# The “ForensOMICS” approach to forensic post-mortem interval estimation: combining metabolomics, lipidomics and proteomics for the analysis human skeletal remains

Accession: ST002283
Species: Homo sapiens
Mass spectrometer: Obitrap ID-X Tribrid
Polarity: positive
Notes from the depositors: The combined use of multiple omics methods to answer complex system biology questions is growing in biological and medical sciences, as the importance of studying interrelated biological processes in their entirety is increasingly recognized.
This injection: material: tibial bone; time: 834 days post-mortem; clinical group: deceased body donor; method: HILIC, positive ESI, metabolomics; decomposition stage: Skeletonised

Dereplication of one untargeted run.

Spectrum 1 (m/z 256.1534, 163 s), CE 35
strong (>30%): 70.0647 [C4H8N+ loss of C9H14O4] 115.0860
medium (5-30%): 57.0696 [C4H9+ loss of C9H13NO4] 85.0644 [C5H9O+ loss of C8H13NO3] 101.0954 [C6H13O+ loss of C7H9NO3] 112.0751 [C6H10NO+ loss of C7H12O3] 113.0227 [C5H5O3+ loss of C8H17NO] 126.0545 [C6H8NO2+ loss of C7H14O2] 133.0853 [C6H13O3+ loss of C7H9NO] 138.0544 [C7H8NO2+ loss of C6H14O2] 140.0338 [C6H6NO3+ loss of C7H16O] 140.0699 [C7H10NO2+ loss of C6H12O2] 141.1858 144.0649 [C6H10NO3+ loss of C7H12O] 150.9138 156.0646 [C7H10NO3+ loss of C6H12O] 158.0435 [C6H8NO4+ loss of C7H14] 169.0035 213.1114 [C11H17O4+ loss of C2H5N]
-> The ion is C13H22NO4+.
Candidates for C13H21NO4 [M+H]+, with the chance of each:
CC(=O)N1CCCC1C(=O)OC1CCC(O)CC1 (in silico), p=0.13
something else, p=0.87

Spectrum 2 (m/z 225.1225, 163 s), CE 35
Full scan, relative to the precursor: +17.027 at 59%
strong (>30%): 70.0647 [C4H8N+ loss of C7H9NO3] 98.0595 [C5H8NO+ loss of C6H9NO2]
medium (5-30%): 126.0543 [C6H8NO2+ loss of C5H9NO]
weak (<5%): 197.1278 [C10H17N2O2+ loss of CO]
-> The ion is C11H17N2O3+.
Candidates, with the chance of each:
O=CC1CCCN1C(=O)C1CCCN1C=O as [M+H]+, p=0.27
CC(C)C(NC(=O)C1CCCN1C=O)C(=O)O as [M+H-H2O]+ (in silico), p=0.04
something else, p=0.69

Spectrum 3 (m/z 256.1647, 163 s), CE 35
strong (>30%): 70.0647 [C4H8N+ loss of C8H14N2O3] 112.0751 [C6H10NO+ loss of C6H12N2O2] 115.0860 [C5H11N2O+ loss of C7H11NO2] 140.0700 [C7H10NO2+ loss of C5H12N2O]
medium (5-30%): 56.0077 61.0648 [C3H9O+ loss of C9H13N3O2] 67.0538 [C5H7+ loss of C7H15N3O3] 86.0961 [C5H12N+ loss of C7H10N2O3] 89.0592 96.0437 [C5H6NO+ loss of C7H16N2O2] 126.0543 [C6H8NO2+ loss of C6H14N2O] 133.0856 138.0543 [C7H8NO2+ loss of C5H14N2O] 156.0650 [C7H10NO3+ loss of C5H12N2] 203.1917 213.1113
weak (<5%): 111.8851
-> Ion C12H22N3O3+, likely [M+H]+ of C12H21N3O3; structure open.

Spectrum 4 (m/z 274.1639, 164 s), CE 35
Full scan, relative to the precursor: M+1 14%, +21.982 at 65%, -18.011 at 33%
strong (>30%): 126.0544 [C6H8NO2+ loss of C7H16O3] 138.0543 [C7H8NO2+ loss of C6H16O3] 156.0648 [C7H10NO3+ loss of C6H14O2] 213.1113 [C11H17O4+ loss of C2H7NO]
medium (5-30%): 58.0648 [C3H8N+] 70.0647 [C4H8N+] 74.0597 [C3H8NO+] 81.0694 [C6H9+ loss of C7H15NO5] 86.0960 [C5H12N+ loss of C8H12O5] 95.0850 [C7H11+ loss of C6H13NO5] 96.0438 [C5H6NO+ loss of C8H18O4] 98.0596 [C5H8NO+ loss of C8H16O4] 101.0227 [C4H5O3+ loss of C9H19NO2] 107.0848 [C8H11+ loss of C5H13NO5] 113.0228 [C5H5O3+ loss of C8H19NO2] 113.0956 [C7H13O+ loss of C6H11NO4] 114.0542 [C5H8NO2+ loss of C8H16O3] 128.0697 [C6H10NO2+ loss of C7H14O3] 144.0648 [C6H10NO3+ loss of C7H14O2] 200.0912 [C9H14NO4+ loss of C4H10O] 238.1430 [C13H20NO3+ loss of 2 H2O] 256.1529 [C13H22NO4+ loss of H2O]
-> The ion is C13H24NO5+.

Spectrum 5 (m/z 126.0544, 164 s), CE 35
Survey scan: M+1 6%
strong (>30%): 126.0543 [C6H8NO2+ precursor]
medium (5-30%): 53.0383 [C4H5+ loss of C2H3NO2] 56.0491 [C3H6N+ loss of C3H2O2] 71.0123 [C3H3O2+ loss of C3H5N] 81.0331 [C5H5O+ loss of CH3NO]
weak (<5%): 54.0335 [C3H4N+ loss of C3H4O2] 55.0175 [C3H3O+ loss of C3H5NO] 55.0539 [C4H7+ loss of C2HNO2] 57.0331 [C3H5O+ loss of C3H3NO] 68.9967 [C3HO2+ loss of C3H7N] 70.0647 [C4H8N+ loss of C2O2] 80.0490 [C5H6N+ loss of CH2O2] 84.0436 [C4H6NO+ loss of C2H2O] 98.0595 [C5H8NO+ loss of CO] 100.8906 108.0438 [C6H6NO+ loss of H2O] 109.0277 [C6H5O2+ loss of NH3]
-> The ion is C6H8NO2+.

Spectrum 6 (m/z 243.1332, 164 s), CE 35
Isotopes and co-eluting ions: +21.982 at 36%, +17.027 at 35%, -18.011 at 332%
strong (>30%): 59.0600 [C2H7N2+ loss of C9H12O4] 70.0647 [C4H8N+ loss of C7H11NO4] 98.0594 [C5H8NO+ loss of C6H11NO3]
medium (5-30%): 71.0681 99.0628 107.9323 126.0540 [C6H8NO2+ loss of C5H11NO2] 148.9137 198.1317
-> Ion C11H19N2O4+, likely [M+H]+ of C11H18N2O4; structure open. Likely class: Carboxylic acids and derivatives.
Candidates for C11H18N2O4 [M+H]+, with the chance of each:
CC(C)C(NC(=O)C1CCCN1C=O)C(=O)O (in silico), p=0.08
CC(C)C(NC(=O)CN1CCCC1=O)C(=O)O, p=0.05
something else, p=0.87

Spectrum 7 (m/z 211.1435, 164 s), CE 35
strong (>30%): 70.0647 [C4H8N+ loss of C7H11NO2] 86.0959 [C5H12N+ loss of C6H7NO2] 112.0751 [C6H10NO+ loss of C5H9NO] 117.8676
medium (5-30%): 71.9315 84.9774 190.8513
-> The ion is C11H19N2O2+. Likely class: Carboxylic acids and derivatives.
Candidates, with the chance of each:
Pro-ile, CCC(C)C(NC(=O)C1CCCN1)C(=O)O as [M+H-H2O]+, p=0.18
Cyclo(proline-leucine), CC(C)CC1NC(=O)C2CCCN2C1=O as [M+H]+, p=0.08
something else, p=0.74

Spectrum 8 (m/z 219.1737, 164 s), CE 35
strong (>30%): 203.1423 [C14H19O+ loss of CH4] 219.1734 [C15H23O+ precursor]
medium (5-30%): 125.1663 176.9121
-> The ion is C15H23O+.
Candidates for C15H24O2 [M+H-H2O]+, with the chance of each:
C=C1CCC2C(C3C(C)(O)CCC13O)C2(C)C, p=0.10
something else, p=0.90

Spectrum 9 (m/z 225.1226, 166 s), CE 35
strong (>30%): 70.0647 [C4H8N+ loss of C7H9NO3] 98.0595 [C5H8NO+ loss of C6H9NO2]
medium (5-30%): 70.0052 84.0440 [C4H6NO+ loss of C7H11NO2] 86.0960 [C5H12N+ loss of C6H5NO3] 103.0570 126.0544 [C6H8NO2+ loss of C5H9NO] 134.1019 197.1278 [C10H17N2O2+ loss of CO]
weak (<5%): 86.8779
-> The ion is C11H17N2O3+.
Candidates, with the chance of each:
O=CC1CCCN1C(=O)C1CCCN1C=O as [M+H]+, p=0.25
CC(C)C(NC(=O)C1CCCN1C=O)C(=O)O as [M+H-H2O]+ (in silico), p=0.04
something else, p=0.71

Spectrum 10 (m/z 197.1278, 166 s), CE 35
strong (>30%): 68.0491 [C4H6N+ loss of C6H11NO2] 70.0647 [C4H8N+ loss of C6H9NO2] 84.0439 [C4H6NO+ loss of C6H11NO] 96.0439 [C5H6NO+ loss of C5H11NO] 98.0595 [C5H8NO+ loss of C5H9NO] 102.0545 [C4H8NO2+ loss of C6H9N]
medium (5-30%): 54.0095 136.0990 [C8H12N2+•] 197.1282 [C10H17N2O2+ precursor]
-> The ion is C10H17N2O2+.

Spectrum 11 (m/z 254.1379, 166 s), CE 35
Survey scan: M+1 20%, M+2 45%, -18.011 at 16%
strong (>30%): 70.0647 [C4H8N+ loss of C9H12O4] 112.0751 [C6H10NO+ loss of C7H10O3] 140.0700 [C7H10NO2+ loss of C6H10O2]
medium (5-30%): 72.0804 [C4H10N+ loss of C9H10O4] 80.0861 89.0593 [C4H9O2+ loss of C9H11NO2] 115.0557 115.0861 121.1208 138.0538 [C7H8NO2+ loss of C6H12O2]
-> The ion is C13H20NO4+.

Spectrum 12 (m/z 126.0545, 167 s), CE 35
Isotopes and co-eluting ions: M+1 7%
strong (>30%): 126.0543 [C6H8NO2+ precursor]
medium (5-30%): 53.0383 [C4H5+ loss of C2H3NO2] 56.0491 [C3H6N+ loss of C3H2O2] 71.0123 [C3H3O2+ loss of C3H5N] 80.0490 [C5H6N+ loss of CH2O2] 81.0331 [C5H5O+ loss of CH3NO]
weak (<5%): 54.0335 [C3H4N+ loss of C3H4O2] 55.0176 [C3H3O+ loss of C3H5NO] 55.0539 [C4H7+ loss of C2HNO2] 57.0332 [C3H5O+ loss of C3H3NO] 63.0649 68.9967 [C3HO2+ loss of C3H7N] 70.0647 [C4H8N+ loss of C2O2] 80.9455 84.9594 98.0595 [C5H8NO+ loss of CO] 107.0074 108.0437 [C6H6NO+ loss of H2O] 109.0279 [C6H5O2+ loss of NH3]
-> The ion is C6H8NO2+.

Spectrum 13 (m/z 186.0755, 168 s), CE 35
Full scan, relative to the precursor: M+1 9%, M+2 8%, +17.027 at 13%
strong (>30%): 60.0440 [C2H6NO+ loss of C6H6O3] 97.0279 [C5H5O2+ loss of C3H7NO2]
medium (5-30%): 69.0331 [C4H5O+ loss of C4H7NO3] 109.0279 [C6H5O2+ loss of C2H7NO2] 127.0384 [C6H7O3+ loss of C2H5NO]
weak (<5%): 70.0648 [C4H8N+ loss of C4H4O4]
-> The ion is C8H12NO4+.

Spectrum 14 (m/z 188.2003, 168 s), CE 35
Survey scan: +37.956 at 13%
strong (>30%): 57.0695 [C4H9+ loss of C7H17NO] 58.0648 [C3H8N+ loss of C8H18O] 71.0852 [C5H11+ loss of C6H15NO] 76.0753 [C3H10NO+ loss of C8H16] 188.2002 [C11H26NO+ precursor]
medium (5-30%): 91.0538
-> The ion is C11H26NO+.

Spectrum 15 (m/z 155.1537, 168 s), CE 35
strong (>30%): 55.0540 [C4H7+ loss of C5H12N2] 70.0648 [C4H8N+ loss of C5H11N] 73.0757 [C3H9N2+ loss of C6H10] 112.0309 155.1536 [C9H19N2+ precursor]
-> Ion C9H19N2+, likely [M+H]+ of C9H18N2; structure open.
Candidates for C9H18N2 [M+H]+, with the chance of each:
3-ethyl-1,4,4-trimethyl-5-methylideneimidazolidine, C=C1N(C)CN(CC)C1(C)C, p=0.28
N-(1-cyclobutylethyl)-N-methylethanimidamide, CC(=N)N(C)C(C)C1CCC1, p=0.05
N,N-dimethyl-N'-(4-methylpent-1-en-2-yl)methanimidamide, C=C(CC(C)C)N=CN(C)C, p=0.04
something else, p=0.63

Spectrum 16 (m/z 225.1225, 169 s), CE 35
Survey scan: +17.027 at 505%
strong (>30%): 70.0647 [C4H8N+ loss of C7H9NO3]
medium (5-30%): 82.9995 [C3HNO2+•] 93.1066 98.0595 [C5H8NO+ loss of C6H9NO2] 108.9688 225.1227 [C11H17N2O3+ precursor]
-> The ion is C11H17N2O3+.

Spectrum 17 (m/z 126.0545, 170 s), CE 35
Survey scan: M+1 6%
strong (>30%): 126.0543 [C6H8NO2+ precursor]
medium (5-30%): 53.0382 [C4H5+ loss of C2H3NO2] 56.0491 [C3H6N+ loss of C3H2O2] 70.0647 [C4H8N+ loss of C2O2] 71.0123 [C3H3O2+ loss of C3H5N] 81.0331 [C5H5O+ loss of CH3NO]
weak (<5%): 54.0335 [C3H4N+ loss of C3H4O2] 55.0175 [C3H3O+ loss of C3H5NO] 55.0539 [C4H7+ loss of C2HNO2] 57.0331 [C3H5O+ loss of C3H3NO] 68.9967 [C3HO2+ loss of C3H7N] 80.0490 [C5H6N+ loss of CH2O2] 88.1062 98.0595 [C5H8NO+ loss of CO] 108.0438 [C6H6NO+ loss of H2O] 109.0279 [C6H5O2+ loss of NH3]
-> The ion is C6H8NO2+. Possibly formed in the source.

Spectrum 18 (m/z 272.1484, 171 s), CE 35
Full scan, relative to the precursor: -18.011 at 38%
strong (>30%): 58.0648 [C3H8N+] 70.0648 [C4H8N+] 81.0332 [C5H5O+ loss of C8H17NO4] 95.0850 [C7H11+ loss of C6H11NO5] 96.0439 [C5H6NO+ loss of C8H16O4] 114.0544 [C5H8NO2+ loss of C8H14O3] 123.0799 [C8H11O+ loss of C5H11NO4] 156.0648 [C7H10NO3+ loss of C6H12O2] 193.1222 [C12H17O2+ loss of CH5NO3] 218.1169 [C13H16NO2+ loss of 3 H2O] 236.1275 [C13H18NO3+ loss of 2 H2O] 254.1380 [C13H20NO4+ loss of H2O]
medium (5-30%): 69.0331 [C4H5O+] 72.0805 [C4H10N+] 81.0695 [C6H9+ loss of C7H13NO5] 95.0975 113.0954 [C7H13O+ loss of C6H9NO4] 124.0388 [C6H6NO2+ loss of C7H16O3] 141.1022 160.0594 [C6H10NO4+ loss of C7H12O] 165.0905 [C10H13O2+ loss of C3H9NO3] 215.9902
-> Ion C13H22NO5+, likely [M+H]+ of C13H21NO5; structure open.

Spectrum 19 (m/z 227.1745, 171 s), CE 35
strong (>30%): 55.0539 [C4H7+ loss of C8H16N2O2] 56.0491 [C3H6N+ loss of C9H17NO2] 85.0643 [C5H9O+ loss of C7H14N2O] 100.1116 [C6H14N+ loss of C6H9NO2] 149.0955 [C10H13O+ loss of C2H10N2O] 166.1219 [C10H16NO+ loss of C2H7NO] 227.1747 [C12H23N2O2+ precursor]
medium (5-30%): 96.0804 [C6H10N+ loss of C6H13NO2] 131.0847 [C10H11+ loss of C2H12N2O2] 167.1062 [C10H15O2+ loss of C2H8N2] 189.0170 190.9552 223.8607
-> The ion is C12H23N2O2+.
Candidates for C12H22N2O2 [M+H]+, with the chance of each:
1,8-diazacyclotetradeca-7,14-diene-7,14-diol, OC1=NCCCCCC(O)=NCCCCC1, p=0.09
1,8-diazacyclotetradecane-2,7-dione, O=C1CCCCC(=O)NCCCCCCN1, p=0.06
CC1(CNC(=O)NCC2(C)COC2)CCC1, p=0.03
something else, p=0.82

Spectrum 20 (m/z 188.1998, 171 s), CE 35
strong (>30%): 57.0695 [C4H9+ loss of C7H17NO] 58.0648 [C3H8N+ loss of C8H18O] 76.0752 [C3H10NO+ loss of C8H16]
medium (5-30%): 71.0852 [C5H11+ loss of C6H15NO] 84.0319 111.0010 128.0605 148.9186 152.1784 188.2003 [C11H26NO+ precursor]
-> Ion C11H26NO+, likely [M+H]+ of C11H25NO; structure open. Likely class: Organonitrogen compounds.

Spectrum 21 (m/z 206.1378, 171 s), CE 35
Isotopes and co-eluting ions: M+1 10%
strong (>30%): 58.0648 [C3H8N+ loss of C6H12O4] 76.0753 [C3H10NO+ loss of C6H10O3] 206.1379 [C9H20NO4+ precursor]
medium (5-30%): 56.0128 [C2H2NO+ loss of C7H18O3] 67.0538 [C5H7+ loss of C4H13NO4] 69.0695 [C5H9+ loss of C4H11NO4] 74.0232 [C2H4NO2+ loss of C7H16O2] 84.0439 [C4H6NO+ loss of C5H14O3] 85.0643 [C5H9O+ loss of C4H11NO3] 95.0486 [C6H7O+ loss of C3H13NO3] 102.0545 [C4H8NO2+ (piece *C(=O)NCCCO)] 170.1166 [C9H16NO2+ loss of 2 H2O] 188.1273 [C9H18NO3+ loss of H2O]
weak (<5%): 57.0695 [C4H9+ loss of C5H11NO4] 59.0488 [C3H7O+ loss of C6H13NO3]
-> C9H19NO4, seen as [M+H]+. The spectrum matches Dexpanthenol, CC(C)(CO)C(O)C(=O)NCCCO (MSI level 2).

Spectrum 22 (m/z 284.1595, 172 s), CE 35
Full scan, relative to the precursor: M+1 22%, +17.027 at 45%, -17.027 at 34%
strong (>30%): 72.0804 [C4H10N+] 105.0693 [C8H9+ loss of C5H13N3O4] 284.1635
weak (<5%): 73.0279 [C3H5O2+] 86.0961 [C5H12N+ loss of C8H10N2O4] 128.0700 [C6H10NO2+ loss of C7H12N2O2]
-> Tentative composition C13H22N3O4+.

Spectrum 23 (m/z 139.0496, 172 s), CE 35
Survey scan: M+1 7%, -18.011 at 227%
strong (>30%): 93.0442 [C5H5N2+ loss of CH2O2] 121.0390 [C6H5N2O+ loss of H2O]
medium (5-30%): 66.0334 [C4H4N+ loss of C2H3NO2]
-> Ion C6H7N2O2+, likely [M+H]+ of C6H6N2O2; structure open.
Candidates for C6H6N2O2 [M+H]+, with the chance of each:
Urocanic acid, O=C(O)C=Cc1cnc[nH]1, p=0.24
2-aminonicotinic acid, Nc1ncccc1C(=O)O, p=0.09
something else, p=0.67

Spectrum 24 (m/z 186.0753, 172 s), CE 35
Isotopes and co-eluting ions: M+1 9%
strong (>30%): 60.0440 [C2H6NO+ loss of C6H6O3] 97.0279 [C5H5O2+ loss of C3H7NO2]
medium (5-30%): 53.0383 [C4H5+ loss of C4H7NO4] 69.0330 [C4H5O+ loss of C4H7NO3] 80.0490 [C5H6N+ loss of C3H6O4] 81.0331 [C5H5O+ loss of C3H7NO3] 109.0277 [C6H5O2+ loss of C2H7NO2] 126.0542 [C6H8NO2+ loss of C2H4O2] 144.0649 [C6H10NO3+ loss of C2H2O]
weak (<5%): 57.0696 [C4H9+ loss of C4H3NO4] 96.0440 [C5H6NO+ loss of C3H6O3] 98.0595 [C5H8NO+ loss of C3H4O3] 108.0439 [C6H6NO+ loss of C2H6O3] 127.0382 [C6H7O3+ loss of C2H5NO]
-> The ion is C8H12NO4+.

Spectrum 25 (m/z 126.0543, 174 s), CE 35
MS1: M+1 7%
strong (>30%): 126.0543 [C6H8NO2+ precursor]
medium (5-30%): 53.0382 [C4H5+ loss of C2H3NO2] 56.0491 [C3H6N+ loss of C3H2O2] 71.0123 [C3H3O2+ loss of C3H5N] 81.0330 [C5H5O+ loss of CH3NO]
weak (<5%): 54.0335 [C3H4N+ loss of C3H4O2] 55.0175 [C3H3O+ loss of C3H5NO] 55.0539 [C4H7+ loss of C2HNO2] 56.9645 57.0331 [C3H5O+ loss of C3H3NO] 68.9967 [C3HO2+ loss of C3H7N] 70.0648 [C4H8N+ loss of C2O2] 80.0490 [C5H6N+ loss of CH2O2] 84.9591 98.0595 [C5H8NO+ loss of CO] 108.0438 [C6H6NO+ loss of H2O] 109.0277 [C6H5O2+ loss of NH3]
-> The ion is C6H8NO2+. Possibly formed in the source.
